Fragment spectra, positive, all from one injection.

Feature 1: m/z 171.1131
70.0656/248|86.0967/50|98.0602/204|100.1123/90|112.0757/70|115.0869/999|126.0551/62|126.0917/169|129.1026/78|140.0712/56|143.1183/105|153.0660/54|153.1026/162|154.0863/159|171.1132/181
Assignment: Composition C8H15N2O2+; not identified further. RT 0.6 min.
Peak assignments: 70.0656 = C4H8N+; 86.0967 = C5H12N+ (loss of C3H3NO2); 98.0602 = C5H8NO+ (loss of C3H7NO); 100.1123 = C6H14N+ (loss of C2HNO2); 112.0757 = C6H10NO+ (loss of C2H5NO); 115.0869 = C5H11N2O+ (loss of C3H4O); 126.0551 = C6H8NO2+ (loss of C2H7N); 126.0917 = C7H12NO+ (loss of CH3NO); 129.1026 = C6H13N2O+ (loss of C2H2O); 140.0712 = C7H10NO2+ (loss of CH5N); 143.1183 = C7H15N2O+ (loss of CO); 153.1026 = C8H13N2O+ (loss of H2O); 154.0863 = C8H12NO2+ (loss of NH3); 171.1132 = C8H15N2O2+ precursor

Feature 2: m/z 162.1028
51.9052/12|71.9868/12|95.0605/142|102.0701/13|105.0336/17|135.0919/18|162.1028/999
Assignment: Composition C9H12N3+; not identified further. RT 0.6 min.
Peak assignments: 95.0605 = C5H7N2+ (loss of C4H5N); 135.0919 = C8H11N2+ (loss of HCN); 162.1028 = C9H12N3+ precursor

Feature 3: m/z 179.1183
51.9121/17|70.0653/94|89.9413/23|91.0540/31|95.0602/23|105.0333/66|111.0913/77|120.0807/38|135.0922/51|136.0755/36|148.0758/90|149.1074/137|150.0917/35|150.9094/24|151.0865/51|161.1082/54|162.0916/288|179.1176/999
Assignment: Composition C10H15N2O+; not identified further. RT 0.6 min.
Peak assignments: 70.0653 = C4H8N+; 91.0540 = C7H7+ (loss of C3H8N2O); 95.0602 = C5H7N2+ (loss of C5H8O); 105.0333 = C7H5O+ (loss of C3H10N2); 111.0913 = C6H11N2+ (loss of C4H4O); 120.0807 = C8H10N+ (loss of C2H5NO); 135.0922 = C8H11N2+ (loss of C2H4O); 136.0755 = C8H10NO+ (loss of C2H5N); 148.0758 = C9H10NO+ (loss of CH5N); 149.1074 = C9H13N2+ (loss of CH2O); 150.0917 = C9H12NO+ (loss of CH3N); 151.0865 = C8H11N2O+ (loss of C2H4); 161.1082 = C10H13N2+ (loss of H2O); 162.0916 = C10H12NO+ (loss of NH3); 179.1176 = C10H15N2O+ precursor

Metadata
Species: Homo sapiens
Instrument: Q Exactive
Study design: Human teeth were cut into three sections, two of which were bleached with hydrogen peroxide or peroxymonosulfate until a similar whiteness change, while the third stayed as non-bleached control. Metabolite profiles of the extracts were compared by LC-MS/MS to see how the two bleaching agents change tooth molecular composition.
Treatment: hydrogen peroxide bleaching
Material: tooth crown (enamel and dentin)
Method: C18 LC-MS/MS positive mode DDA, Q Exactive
Title: phase 3 300 human teeth samples
Tags: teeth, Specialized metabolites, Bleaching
